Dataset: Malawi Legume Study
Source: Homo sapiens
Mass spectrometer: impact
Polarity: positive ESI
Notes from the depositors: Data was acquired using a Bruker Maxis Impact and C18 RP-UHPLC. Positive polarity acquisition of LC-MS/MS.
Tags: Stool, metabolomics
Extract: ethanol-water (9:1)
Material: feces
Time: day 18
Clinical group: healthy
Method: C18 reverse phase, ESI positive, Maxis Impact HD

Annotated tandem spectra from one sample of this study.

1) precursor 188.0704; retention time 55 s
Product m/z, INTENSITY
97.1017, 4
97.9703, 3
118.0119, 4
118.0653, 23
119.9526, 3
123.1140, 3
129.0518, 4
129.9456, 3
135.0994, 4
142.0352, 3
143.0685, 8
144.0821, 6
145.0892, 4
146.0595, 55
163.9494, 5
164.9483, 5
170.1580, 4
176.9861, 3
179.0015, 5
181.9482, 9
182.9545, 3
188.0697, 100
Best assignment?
Composition C11H10NO2+; not identified further.
Fragment ions: 188.0697 C11H10NO2+ (precursor); 146.0595 C9H8NO+ loss of C2H2O; 144.0821 C10H10N+ loss of CO2; 118.0653 C8H8N+ loss of C3H2O2

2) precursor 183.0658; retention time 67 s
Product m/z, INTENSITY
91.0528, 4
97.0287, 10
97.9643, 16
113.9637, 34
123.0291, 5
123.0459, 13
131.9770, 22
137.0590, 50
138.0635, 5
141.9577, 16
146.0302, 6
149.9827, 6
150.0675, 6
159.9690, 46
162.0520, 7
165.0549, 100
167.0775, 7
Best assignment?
Composition C9H11O4+; not identified further.
Structure candidates for C9H10O4 [M+H]+, most likely first: 3,5-Dihydroxyphenylpropionoic acid, O=C(O)CCc1cc(O)cc(O)c1: 0.39; Dihydrocaffeic acid, O=C(O)CCc1ccc(O)c(O)c1: 0.13; something else: 0.48
Fragment ions: 165.0549 C9H9O3+ loss of H2O; 137.0590 C8H9O2+ loss of CH2O2; 97.0287 C5H5O2+ loss of C4H6O2

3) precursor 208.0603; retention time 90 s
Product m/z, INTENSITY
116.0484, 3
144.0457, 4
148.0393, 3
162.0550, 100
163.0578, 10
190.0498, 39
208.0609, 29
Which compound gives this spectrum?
Likely formula C10H9NO4 ([M+H]+, ion C10H10NO4+).
Structure candidates for C10H9NO4 [M+H]+, most likely first: 2-(6-hydroxy-2-oxo-1,3-dihydroindol-3-yl)acetic acid, O=C(O)CC1C(=O)Nc2cc(O)ccc21: 0.08; 2-(7-hydroxy-2-oxo-1,3-dihydroindol-3-yl)acetic acid, O=C(O)CC1C(=O)Nc2c(O)cccc21: 0.07; 2-(5-hydroxy-2-oxo-1,3-dihydroindol-3-yl)acetic acid, O=C(O)CC1C(=O)Nc2ccc(O)cc21 (in silico): 0.05; something else: 0.80
Fragment ions: 208.0609 C10H10NO4+ (precursor); 190.0498 C10H8NO3+ loss of H2O; 162.0550 C9H8NO2+ loss of CH2O2; 144.0457 C9H6NO+ loss of CH2O2 + H2O

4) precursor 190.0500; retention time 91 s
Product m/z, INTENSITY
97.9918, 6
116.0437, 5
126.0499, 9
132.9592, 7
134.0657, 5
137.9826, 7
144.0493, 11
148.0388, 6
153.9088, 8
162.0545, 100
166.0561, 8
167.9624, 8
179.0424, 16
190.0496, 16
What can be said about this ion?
Likely formula C10H7NO3 ([M+H]+, ion C10H8NO3+).
Structure candidates for C10H7NO3 [M+H]+, most likely first: Kynurenic acid, O=C(O)c1cc(=O)c2ccccc2[nH]1: 0.33; 8-hydroxy-2-quinolinecarboxylic acid, O=C(O)c1ccc2cccc(O)c2n1: 0.06; something else: 0.61
Fragment ions: 190.0496 C10H8NO3+ (precursor); 162.0545 C9H8NO2+ loss of CO; 148.0388 C8H6NO2+ loss of C2H2O

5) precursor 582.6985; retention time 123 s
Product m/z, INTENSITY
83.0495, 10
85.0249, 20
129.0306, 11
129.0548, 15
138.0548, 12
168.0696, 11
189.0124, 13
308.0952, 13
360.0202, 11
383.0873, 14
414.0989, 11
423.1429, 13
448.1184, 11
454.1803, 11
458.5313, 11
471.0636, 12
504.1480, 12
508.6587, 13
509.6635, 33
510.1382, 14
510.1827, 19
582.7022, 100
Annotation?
Unassigned.

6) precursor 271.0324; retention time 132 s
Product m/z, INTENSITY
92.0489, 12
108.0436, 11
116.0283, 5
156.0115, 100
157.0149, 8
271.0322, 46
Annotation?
[M+H]+, C9H10N4O2S2, Cc1nnc(NS(=O)(=O)c2ccc(N)cc2)s1, sulfamethizole [level 2] Stereochemistry is not determined.
Fragment ions: 271.0322 C9H11N4O2S2+ (precursor); 156.0115 C6H6NO2S+ (piece *S(=O)(=O)c1ccc(N)cc1); 116.0283 C3H6N3S+; 108.0436 C6H6NO+; 92.0489 C6H6N+ (piece *c1ccc(N)cc1)

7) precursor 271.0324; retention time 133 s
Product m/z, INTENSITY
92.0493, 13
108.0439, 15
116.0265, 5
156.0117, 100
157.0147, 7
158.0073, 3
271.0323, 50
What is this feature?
Neutral formula C9H10N4O2S2 ([M+H]+); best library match sulfamethizole, SMILES Cc1nnc(NS(=O)(=O)c2ccc(N)cc2)s1. Class: Benzenoids > Benzene and substituted derivatives.
Fragment ions: 271.0323 C9H11N4O2S2+ (precursor); 156.0117 C6H6NO2S+ (piece *S(=O)(=O)c1ccc(N)cc1); 116.0265 C3H6N3S+; 108.0439 C6H6NO+; 92.0493 C6H6N+ (piece *c1ccc(N)cc1)

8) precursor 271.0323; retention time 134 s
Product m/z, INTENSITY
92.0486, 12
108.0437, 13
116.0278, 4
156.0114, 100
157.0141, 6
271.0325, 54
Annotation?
Level 2: sulfamethizole | C9H10N4O2S2 | [M+H]+ | Cc1nnc(NS(=O)(=O)c2ccc(N)cc2)s1 A positional isomer or stereoisomer could give the same spectrum.
Fragment ions: 271.0325 C9H11N4O2S2+ (precursor); 156.0114 C6H6NO2S+ (piece *S(=O)(=O)c1ccc(N)cc1); 116.0278 C3H6N3S+; 108.0437 C6H6NO+; 92.0486 C6H6N+ (piece *c1ccc(N)cc1)

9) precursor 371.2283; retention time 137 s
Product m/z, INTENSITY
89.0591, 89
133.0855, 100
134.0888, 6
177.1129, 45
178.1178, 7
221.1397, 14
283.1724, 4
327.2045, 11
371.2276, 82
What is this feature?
Composition C16H35O9+; not identified further.
Fragment ions: 371.2276 C16H35O9+ (precursor); 221.1397 C10H21O5+; 177.1129 C8H17O4+; 133.0855 C6H13O3+; 89.0591 C4H9O2+

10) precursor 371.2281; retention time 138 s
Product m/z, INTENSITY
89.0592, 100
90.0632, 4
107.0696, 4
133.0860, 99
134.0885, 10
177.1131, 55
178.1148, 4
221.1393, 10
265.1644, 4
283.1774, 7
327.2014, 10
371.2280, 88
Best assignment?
Composition C16H35O9+; not identified further. Likely class: Organooxygen compounds.
Fragment ions: 371.2280 C16H35O9+ (precursor); 327.2014 C14H31O8+ loss of C2H4O; 283.1774 C12H27O7+ loss of C4H8O2; 221.1393 C10H21O5+; 177.1131 C8H17O4+; 133.0860 C6H13O3+; 89.0592 C4H9O2+

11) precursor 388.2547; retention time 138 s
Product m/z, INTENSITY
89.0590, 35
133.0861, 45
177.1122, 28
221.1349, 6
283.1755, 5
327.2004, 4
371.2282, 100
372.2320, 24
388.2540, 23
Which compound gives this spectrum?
[M+NH4]+ of C16H34O9: Octaethylene glycol, OCCOCCOCCOCCOCCOCCOCCOCCO.
Structure candidates for C16H34O9 [M+NH4]+, most likely first: Octaethylene glycol, OCCOCCOCCOCCOCCOCCOCCOCCO: 0.91; something else: 0.09
Fragment ions: 388.2540 C16H38NO9+ (precursor); 371.2282 C16H35O9+ loss of NH3; 327.2004 C14H31O8+ (piece *OCCOCCOCCOCCOCCOCCOCCO); 283.1755 C12H27O7+ (piece *OCCOCCOCCOCCOCCOCCO); 177.1122 C8H17O4+ (piece *CCOCCOCCOCCO); 133.0861 C6H13O3+ (piece *CCOCCOCCO); 89.0590 C4H9O2+ (piece *CCOCCO)

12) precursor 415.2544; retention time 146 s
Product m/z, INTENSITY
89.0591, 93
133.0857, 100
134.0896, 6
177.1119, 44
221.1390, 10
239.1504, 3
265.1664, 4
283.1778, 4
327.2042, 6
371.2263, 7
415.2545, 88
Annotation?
Level 2: Nonaethylene glycol | C18H38O10 | [M+H]+ | OCCOCCOCCOCCOCCOCCOCCOCCOCCO Stereochemistry is not determined.
Fragment ions: 415.2545 C18H39O10+ (precursor); 371.2263 C16H35O9+ loss of C2H4O; 265.1664 C12H25O6+ (piece *CCOCCOCCOCCOCCOCCO); 239.1504 C10H23O6+ (piece *OCCOCCOCCOCCOCCO); 221.1390 C10H21O5+ (piece *CCOCCOCCOCCOCCO); 177.1119 C8H17O4+ (piece *CCOCCOCCOCCO); 133.0857 C6H13O3+ (piece *CCOCCOCCO); 89.0591 C4H9O2+ (piece *CCOCCO)

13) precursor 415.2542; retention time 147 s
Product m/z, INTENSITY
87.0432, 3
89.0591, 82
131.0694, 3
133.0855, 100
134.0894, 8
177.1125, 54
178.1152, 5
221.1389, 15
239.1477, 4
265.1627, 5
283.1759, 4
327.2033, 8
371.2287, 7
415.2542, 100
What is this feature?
[M+H]+ of Nonaethylene glycol (C18H38O10); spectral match. OCCOCCOCCOCCOCCOCCOCCOCCOCCO.
Fragment ions: 415.2542 C18H39O10+ (precursor); 371.2287 C16H35O9+ loss of C2H4O; 327.2033 C14H31O8+ (piece *OCCOCCOCCOCCOCCOCCOCCO); 283.1759 C12H27O7+ (piece *OCCOCCOCCOCCOCCOCCO); 265.1627 C12H25O6+ (piece *CCOCCOCCOCCOCCOCCO); 239.1477 C10H23O6+ (piece *OCCOCCOCCOCCOCCO); 221.1389 C10H21O5+ (piece *CCOCCOCCOCCOCCO); 177.1125 C8H17O4+ (piece *CCOCCOCCOCCO); 133.0855 C6H13O3+ (piece *CCOCCOCCO); 131.0694 C6H11O3+; 89.0591 C4H9O2+ (piece *CCOCCO); 87.0432 C4H7O2+

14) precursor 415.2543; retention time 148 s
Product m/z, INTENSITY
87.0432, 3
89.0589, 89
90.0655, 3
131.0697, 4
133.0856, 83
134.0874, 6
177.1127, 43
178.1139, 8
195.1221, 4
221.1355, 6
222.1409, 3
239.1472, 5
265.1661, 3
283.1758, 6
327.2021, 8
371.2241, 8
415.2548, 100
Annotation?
[M+H]+, C18H38O10, OCCOCCOCCOCCOCCOCCOCCOCCOCCO, Nonaethylene glycol [level 2].
Fragment ions: 415.2548 C18H39O10+ (precursor); 327.2021 C14H31O8+ (piece *OCCOCCOCCOCCOCCOCCOCCO); 283.1758 C12H27O7+ (piece *OCCOCCOCCOCCOCCOCCO); 265.1661 C12H25O6+ (piece *CCOCCOCCOCCOCCOCCO); 239.1472 C10H23O6+ (piece *OCCOCCOCCOCCOCCO); 195.1221 C8H19O5+ (piece *OCCOCCOCCOCCO); 177.1127 C8H17O4+ (piece *CCOCCOCCOCCO); 133.0856 C6H13O3+ (piece *CCOCCOCCO); 131.0697 C6H11O3+; 89.0589 C4H9O2+ (piece *CCOCCO); 87.0432 C4H7O2+

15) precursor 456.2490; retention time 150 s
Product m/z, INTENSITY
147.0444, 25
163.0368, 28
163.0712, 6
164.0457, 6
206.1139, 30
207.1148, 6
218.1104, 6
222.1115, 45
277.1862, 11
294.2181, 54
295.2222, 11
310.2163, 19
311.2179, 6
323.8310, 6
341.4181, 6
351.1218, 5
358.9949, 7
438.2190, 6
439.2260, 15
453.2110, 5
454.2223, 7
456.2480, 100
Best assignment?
Likely formula C25H33N3O5 ([M+H]+, ion C25H34N3O5+).
Fragment ions: 456.2480 C25H34N3O5+ (precursor); 439.2260 C25H31N2O5+ loss of NH3; 310.2163 C21H28NO+; 294.2181 C16H28N3O2+; 222.1115 C12H16NO3+; 206.1139 C7H16N3O4+; 164.0457 C7H6N3O2+; 163.0712 C5H11N2O4+; 147.0444 C9H7O2+

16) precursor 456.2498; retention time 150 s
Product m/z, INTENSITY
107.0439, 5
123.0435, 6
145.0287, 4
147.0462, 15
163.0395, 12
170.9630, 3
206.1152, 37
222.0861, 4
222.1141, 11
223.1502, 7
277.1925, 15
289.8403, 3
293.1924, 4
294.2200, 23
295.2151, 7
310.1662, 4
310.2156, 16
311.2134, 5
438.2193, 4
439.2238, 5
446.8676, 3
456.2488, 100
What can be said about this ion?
Likely formula C25H33N3O5 ([M+H]+, ion C25H34N3O5+).
Fragment ions: 456.2488 C25H34N3O5+ (precursor); 439.2238 C25H31N2O5+ loss of NH3; 311.2134 C20H27N2O+; 310.2156 C21H28NO+; 310.1662 C16H24NO5+; 295.2151 C20H27N2+; 293.1924 C21H25O+; 277.1925 C16H25N2O2+; 222.1141 C12H16NO3+; 222.0861 C10H12N3O3+; 163.0395 C9H7O3+; 145.0287 C9H5O2+; 123.0435 C7H7O2+

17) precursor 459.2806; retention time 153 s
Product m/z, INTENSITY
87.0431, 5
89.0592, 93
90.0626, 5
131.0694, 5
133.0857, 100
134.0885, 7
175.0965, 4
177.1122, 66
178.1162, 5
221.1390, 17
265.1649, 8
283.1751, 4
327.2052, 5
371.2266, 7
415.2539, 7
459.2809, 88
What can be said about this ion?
[M+H]+ of decaethylene glycol (C20H42O11); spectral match. OCCOCCOCCOCCOCCOCCOCCOCCOCCOCCO.
Fragment ions: 459.2809 C20H43O11+ (precursor); 415.2539 C18H39O10+ loss of C2H4O; 371.2266 C16H35O9+ (piece *OCCOCCOCCOCCOCCOCCOCCOCCO); 283.1751 C12H27O7+ (piece *OCCOCCOCCOCCOCCOCCO); 265.1649 C12H25O6+ (piece *CCOCCOCCOCCOCCOCCO); 221.1390 C10H21O5+ (piece *CCOCCOCCOCCOCCO); 177.1122 C8H17O4+ (piece *CCOCCOCCOCCO); 175.0965 C8H15O4+; 133.0857 C6H13O3+ (piece *CCOCCOCCO); 131.0694 C6H11O3+; 89.0592 C4H9O2+ (piece *CCOCCO); 87.0431 C4H7O2+

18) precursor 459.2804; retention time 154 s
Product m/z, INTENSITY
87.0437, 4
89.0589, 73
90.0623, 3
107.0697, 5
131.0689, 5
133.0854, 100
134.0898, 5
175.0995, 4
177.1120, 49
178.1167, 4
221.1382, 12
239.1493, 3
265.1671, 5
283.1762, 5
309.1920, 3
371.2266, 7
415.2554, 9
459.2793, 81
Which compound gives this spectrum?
Putatively decaethylene glycol (C20H42O11, [M+H]+): C(COCCOCCO)OCCOCCOCCOCCOCCOCCOCCO Isomers are not excluded. Belongs to Organic oxygen compounds > Organooxygen compounds.
Fragment ions: 459.2793 C20H43O11+ (precursor); 415.2554 C18H39O10+ loss of C2H4O; 371.2266 C16H35O9+ (piece *OCCOCCOCCOCCOCCOCCOCCOCCO); 309.1920 C14H29O7+ (piece *CCOCCOCCOCCOCCOCCOCCO); 283.1762 C12H27O7+ (piece *OCCOCCOCCOCCOCCOCCO); 239.1493 C10H23O6+ (piece *OCCOCCOCCOCCOCCO); 221.1382 C10H21O5+ (piece *CCOCCOCCOCCOCCO); 177.1120 C8H17O4+ (piece *CCOCCOCCOCCO); 133.0854 C6H13O3+ (piece *CCOCCOCCO); 107.0697 C4H11O3+ (piece *OCCOCCO); 89.0589 C4H9O2+ (piece *CCOCCO); 87.0437 C4H7O2+

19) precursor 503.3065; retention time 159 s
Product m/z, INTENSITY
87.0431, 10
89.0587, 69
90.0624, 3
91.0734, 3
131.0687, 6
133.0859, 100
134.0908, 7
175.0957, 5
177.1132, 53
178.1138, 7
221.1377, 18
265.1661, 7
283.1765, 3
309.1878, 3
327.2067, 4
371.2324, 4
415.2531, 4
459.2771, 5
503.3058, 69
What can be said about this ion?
Neutral formula C22H46O12 ([M+H]+); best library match undecaethylene glycol, SMILES C(COCCOCCOCCOCCOCCOCCOCCOCCO)OCCOCCO.
Fragment ions: 503.3058 C22H47O12+ (precursor); 283.1765 C12H27O7+ (piece *OCCOCCOCCOCCOCCOCCO); 265.1661 C12H25O6+ (piece *CCOCCOCCOCCOCCOCCO); 221.1377 C10H21O5+ (piece *CCOCCOCCOCCOCCO); 177.1132 C8H17O4+ (piece *CCOCCOCCOCCO); 175.0957 C8H15O4+; 133.0859 C6H13O3+ (piece *CCOCCOCCO); 89.0587 C4H9O2+ (piece *CCOCCO); 87.0431 C4H7O2+

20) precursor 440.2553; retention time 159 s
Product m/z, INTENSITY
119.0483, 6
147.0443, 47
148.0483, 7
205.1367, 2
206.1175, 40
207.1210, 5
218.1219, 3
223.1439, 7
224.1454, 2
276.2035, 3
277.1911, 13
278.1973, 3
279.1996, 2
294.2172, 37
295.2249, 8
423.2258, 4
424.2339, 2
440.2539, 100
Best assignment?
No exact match. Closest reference: Dicoumaroyl Spermidine, O=C(C=Cc1ccc(O)cc1)NCCCCNCCCNC(=O)C=Cc1ccc(O)cc1 ([M+H]+ 438.2387), shifted by +2.0157 (+H2). Formula C25H33N3O4, [M+H]+. Reads as two more hydrogens (a reduced form). The scaffold is a hypothesis.
Fragment ions: 440.2539 C25H34N3O4+ (precursor); 423.2258 C25H31N2O4+ loss of NH3; 294.2172 C16H28N3O2+; 277.1911 C16H25N2O2+; 223.1439 C12H19N2O2+; 206.1175 C12H16NO2+; 147.0443 C9H7O2+; 119.0483 C8H7O+

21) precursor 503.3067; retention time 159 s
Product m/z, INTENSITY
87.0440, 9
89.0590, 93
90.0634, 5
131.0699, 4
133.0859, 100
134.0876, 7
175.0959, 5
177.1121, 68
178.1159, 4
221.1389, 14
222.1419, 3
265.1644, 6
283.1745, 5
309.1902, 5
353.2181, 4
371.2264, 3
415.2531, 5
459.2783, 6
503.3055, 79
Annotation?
undecaethylene glycol, C22H46O12, [M+H]+, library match (level 2). SMILES OCCOCCOCCOCCOCCOCCOCCOCCOCCOCCOCCO.
Fragment ions: 503.3055 C22H47O12+ (precursor); 283.1745 C12H27O7+ (piece *OCCOCCOCCOCCOCCOCCO); 265.1644 C12H25O6+ (piece *CCOCCOCCOCCOCCOCCO); 221.1389 C10H21O5+ (piece *CCOCCOCCOCCOCCO); 177.1121 C8H17O4+ (piece *CCOCCOCCOCCO); 175.0959 C8H15O4+; 133.0859 C6H13O3+ (piece *CCOCCOCCO); 131.0699 C6H11O3+; 89.0590 C4H9O2+ (piece *CCOCCO); 87.0440 C4H7O2+

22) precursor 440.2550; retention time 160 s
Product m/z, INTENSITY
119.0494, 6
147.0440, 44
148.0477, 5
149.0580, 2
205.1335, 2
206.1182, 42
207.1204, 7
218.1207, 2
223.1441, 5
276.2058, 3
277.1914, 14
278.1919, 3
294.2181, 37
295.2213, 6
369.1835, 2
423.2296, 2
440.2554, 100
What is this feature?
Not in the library, but it fragments like Dicoumaroyl Spermidine (O=C(C=Cc1ccc(O)cc1)NCCCCNCCCNC(=O)C=Cc1ccc(O)cc1) offset by +2.0157 = +H2. That gives C25H33N3O4 ([M+H]+). Likely change: two more hydrogens (a reduced form). The scaffold is a hypothesis.
Fragment ions: 440.2554 C25H34N3O4+ (precursor); 423.2296 C25H31N2O4+ loss of NH3; 294.2181 C16H28N3O2+; 277.1914 C16H25N2O2+; 276.2058 C16H26N3O+; 223.1441 C12H19N2O2+; 206.1182 C12H16NO2+; 205.1335 C12H17N2O+; 147.0440 C9H7O2+; 119.0494 C8H7O+

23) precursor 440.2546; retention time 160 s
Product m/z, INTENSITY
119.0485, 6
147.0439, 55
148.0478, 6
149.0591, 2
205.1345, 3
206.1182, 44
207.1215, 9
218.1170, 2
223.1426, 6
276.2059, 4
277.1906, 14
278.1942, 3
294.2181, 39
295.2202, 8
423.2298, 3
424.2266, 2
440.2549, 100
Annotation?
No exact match. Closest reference: Dicoumaroyl Spermidine, O=C(C=Cc1ccc(O)cc1)NCCCCNCCCNC(=O)C=Cc1ccc(O)cc1 ([M+H]+ 438.2387), shifted by +2.0157 (+H2). So [M+H]+ of C25H33N3O4. Reads as two more hydrogens (a reduced form). The link is tentative.
Fragment ions: 440.2549 C25H34N3O4+ (precursor); 424.2266 C24H30N3O4+ loss of CH4; 294.2181 C16H28N3O2+; 277.1906 C16H25N2O2+; 276.2059 C16H26N3O+; 223.1426 C12H19N2O2+; 206.1182 C12H16NO2+; 205.1345 C12H17N2O+; 149.0591 C9H9O2+; 147.0439 C9H7O2+; 119.0485 C8H7O+

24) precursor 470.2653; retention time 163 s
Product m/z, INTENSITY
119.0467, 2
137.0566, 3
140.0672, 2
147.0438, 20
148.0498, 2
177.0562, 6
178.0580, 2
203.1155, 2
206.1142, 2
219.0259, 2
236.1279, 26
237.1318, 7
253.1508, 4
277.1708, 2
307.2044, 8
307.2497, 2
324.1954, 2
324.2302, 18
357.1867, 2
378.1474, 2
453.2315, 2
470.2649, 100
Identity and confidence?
Likely formula C26H35N3O5 ([M+H]+, ion C26H36N3O5+).
Fragment ions: 470.2649 C26H36N3O5+ (precursor); 357.1867 C25H25O2+; 324.1954 C21H26NO2+; 277.1708 C19H21N2+; 236.1279 C13H18NO3+; 206.1142 C7H16N3O4+; 147.0438 C9H7O2+; 137.0566 C3H9N2O4+

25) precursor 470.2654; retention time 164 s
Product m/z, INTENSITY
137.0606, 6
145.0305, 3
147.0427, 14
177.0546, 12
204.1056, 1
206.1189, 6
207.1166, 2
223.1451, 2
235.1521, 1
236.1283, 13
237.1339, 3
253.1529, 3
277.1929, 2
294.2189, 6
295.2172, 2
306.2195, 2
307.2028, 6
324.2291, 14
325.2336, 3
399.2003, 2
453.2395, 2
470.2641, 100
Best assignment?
Likely formula C26H35N3O5 ([M+H]+, ion C26H36N3O5+). Likely class: Cinnamic acids and derivatives.
Fragment ions: 470.2641 C26H36N3O5+ (precursor); 453.2395 C26H33N2O5+ loss of NH3; 324.2291 C17H30N3O3+; 307.2028 C17H27N2O3+; 295.2172 C20H27N2+; 294.2189 C16H28N3O2+; 277.1929 C16H25N2O2+; 253.1529 C13H21N2O3+; 236.1283 C13H18NO3+; 223.1451 C12H19N2O2+; 207.1166 C16H15+; 206.1189 C12H16NO2+; 177.0546 C10H9O3+; 137.0606 C8H9O2+
